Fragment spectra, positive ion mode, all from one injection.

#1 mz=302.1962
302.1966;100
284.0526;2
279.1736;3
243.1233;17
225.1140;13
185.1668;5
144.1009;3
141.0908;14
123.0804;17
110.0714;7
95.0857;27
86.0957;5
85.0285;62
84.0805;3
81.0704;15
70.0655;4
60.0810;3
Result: [M+H]+ of CAR 8:1;O, C15H27NO5 (rule-based lipid annotation). RT 307 s. CE 32.
Assigned peaks: m/z 302.1966 precursor | m/z 243.1233 C12H19O5+ loss of C3H9N | m/z 141.0908 C8H13O2+ | m/z 123.0804 C8H11O+ | m/z 95.0857 C7H11+ | m/z 86.0957 C5H12N+ | m/z 85.0285 C4H5O2+ | m/z 84.0805 C5H10N+ | m/z 81.0704 C6H9+ | m/z 70.0655 C4H8N+ | m/z 60.0810 C3H10N+

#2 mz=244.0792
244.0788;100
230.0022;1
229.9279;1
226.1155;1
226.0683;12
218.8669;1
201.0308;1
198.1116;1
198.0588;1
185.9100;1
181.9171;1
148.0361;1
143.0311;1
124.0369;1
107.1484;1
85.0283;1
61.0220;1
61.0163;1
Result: Ion C8H15NNaO6+, likely [M+Na]+ of C8H15NO6; structure open. (p = 0.95). RT 308 s. CE 32.
Assigned peaks: m/z 244.0788 precursor | m/z 226.0683 C8H13NNaO5+ loss of H2O | m/z 143.0311 C4H8NaO4+ | m/z 124.0369 C4H7NNaO2+ | m/z 85.0283 C4H5O2+
Ranked candidates for C8H15NO6 [M+Na]+: N-Acetyl-D-Mannosamine, CC(=O)NC(C=O)C(O)C(O)C(O)CO (0.30) | N-acetylglucosamine, CC(=O)NC1C(O)OC(CO)C(O)C1O (0.08) | none of these (0.62)

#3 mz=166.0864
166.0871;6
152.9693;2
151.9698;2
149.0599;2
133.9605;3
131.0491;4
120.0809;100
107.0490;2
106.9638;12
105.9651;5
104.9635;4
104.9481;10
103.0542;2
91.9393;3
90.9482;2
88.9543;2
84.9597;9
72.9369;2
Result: Ion formula C9H12NO2+; adduct and structure open. (p = 1.00). RT 308 s. CE 32.
Assigned peaks: m/z 166.0871 precursor | m/z 120.0809 C8H10N+ loss of CH2O2
Ranked candidates: Cinnamic acid, O=C(O)C=Cc1ccccc1 as [M+NH4]+ (0.30) | Phenylalanine, NC(Cc1ccccc1)C(=O)O as [M+H]+ (0.17) | none of these (0.53)

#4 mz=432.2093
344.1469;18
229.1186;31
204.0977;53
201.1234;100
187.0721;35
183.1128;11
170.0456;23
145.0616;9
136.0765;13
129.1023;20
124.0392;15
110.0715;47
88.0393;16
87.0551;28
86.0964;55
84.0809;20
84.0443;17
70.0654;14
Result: Ion C17H30N5O8+, likely [M+H]+ of C17H29N5O8; structure open. Class: Polypeptides. (p = 0.97). RT 308 s. CE 32.
Assigned peaks: m/z 229.1186 C10H17N2O4+ | m/z 204.0977 C7H14N3O4+ | m/z 201.1234 C9H17N2O3+ | m/z 187.0721 C7H11N2O4+ | m/z 183.1128 C9H15N2O2+ | m/z 145.0616 C5H9N2O3+ | m/z 136.0765 C8H10NO+ | m/z 129.1023 C6H13N2O+ | m/z 124.0392 C6H6NO2+ | m/z 110.0715 C5H8N3+ | m/z 88.0393 C3H6NO2+ | m/z 87.0551 C3H7N2O+ | m/z 86.0964 C5H12N+ | m/z 84.0809 C5H10N+ | m/z 84.0443 C4H6NO+ | m/z 70.0654 C4H8N+

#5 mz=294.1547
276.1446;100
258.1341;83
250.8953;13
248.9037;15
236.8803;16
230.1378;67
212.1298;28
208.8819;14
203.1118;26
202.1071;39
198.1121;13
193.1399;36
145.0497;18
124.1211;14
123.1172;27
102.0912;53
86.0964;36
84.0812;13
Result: Ion formula C12H24NO7+; adduct and structure open. (p = 1.00). RT 310 s. CE 32.
Assigned peaks: m/z 276.1446 C12H22NO6+ loss of H2O | m/z 258.1341 C12H20NO5+ loss of 2 H2O | m/z 202.1071 C9H16NO4+ loss of C3H8O3 | m/z 198.1121 C10H16NO3+ loss of C2H8O4 | m/z 145.0497 C6H9O4+ | m/z 123.1172 C9H15+ | m/z 102.0912 C5H12NO+ | m/z 86.0964 C5H12N+ | m/z 84.0812 C5H10N+

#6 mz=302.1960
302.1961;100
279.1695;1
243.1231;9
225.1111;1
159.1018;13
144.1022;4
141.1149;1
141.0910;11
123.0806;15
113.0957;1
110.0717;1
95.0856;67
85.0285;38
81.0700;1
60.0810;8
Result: Lipid: CAR 8:1;O (C15H27NO5, [M+H]+). RT 313 s. CE 32.
Assigned peaks: m/z 302.1961 precursor | m/z 243.1231 C12H19O5+ loss of C3H9N | m/z 159.1018 C8H15O3+ | m/z 144.1022 C7H14NO2+ | m/z 141.0910 C8H13O2+ | m/z 123.0806 C8H11O+ | m/z 95.0856 C7H11+ | m/z 85.0285 C4H5O2+ | m/z 60.0810 C3H10N+

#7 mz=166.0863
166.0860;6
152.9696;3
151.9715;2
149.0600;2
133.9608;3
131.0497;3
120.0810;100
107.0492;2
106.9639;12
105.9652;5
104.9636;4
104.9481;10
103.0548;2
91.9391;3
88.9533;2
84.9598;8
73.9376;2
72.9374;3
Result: Ion formula C9H12NO2+; adduct and structure open. (p = 1.00). RT 314 s. CE 32.
Assigned peaks: m/z 166.0860 precursor | m/z 120.0810 C8H10N+ loss of CH2O2
Ranked candidates: Cinnamic acid, O=C(O)C=Cc1ccccc1 as [M+NH4]+ (0.30) | Phenylalanine, NC(Cc1ccccc1)C(=O)O as [M+H]+ (0.13) | none of these (0.57)

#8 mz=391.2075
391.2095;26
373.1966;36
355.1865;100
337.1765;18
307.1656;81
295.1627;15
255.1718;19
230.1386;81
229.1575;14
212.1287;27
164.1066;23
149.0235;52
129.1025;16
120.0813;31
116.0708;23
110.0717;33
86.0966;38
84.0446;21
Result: Ion C17H31N2O8+, likely [M+H]+ of C17H30N2O8; structure open. Class: Carboxylic acids and derivatives. (p = 0.92). RT 316 s. CE 32.
Assigned peaks: m/z 391.2095 precursor | m/z 373.1966 C17H29N2O7+ loss of H2O | m/z 355.1865 C17H27N2O6+ loss of 2 H2O | m/z 337.1765 C17H25N2O5+ loss of 3 H2O | m/z 307.1656 C16H23N2O4+ loss of CH8O4 | m/z 230.1386 C11H20NO4+ | m/z 212.1287 C11H18NO3+ | m/z 164.1066 C10H14NO+ | m/z 149.0235 C8H5O3+ | m/z 129.1025 C6H13N2O+ | m/z 120.0813 C8H10N+ | m/z 116.0708 C5H10NO2+ | m/z 86.0966 C5H12N+ | m/z 84.0446 C4H6NO+
Ranked candidates for C17H30N2O8 [M+H]+: CC(C)CC(NCC(=O)C(O)C(O)C(O)CO)C(=O)N1CCCC1C(=O)O (in silico) (0.15) | none of these (0.85)

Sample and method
Organism or sample type: Homo sapiens
Mass spectrometer: Thermo Q Exactive HF-X Orbitrap
Study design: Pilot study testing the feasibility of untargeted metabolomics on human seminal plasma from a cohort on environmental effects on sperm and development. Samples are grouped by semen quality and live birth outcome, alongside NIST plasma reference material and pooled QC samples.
Birth outcome: Not-live birth
Clinical group: low semen quality
Material: seminal plasma
Sample: seminal quality: LSQ
Data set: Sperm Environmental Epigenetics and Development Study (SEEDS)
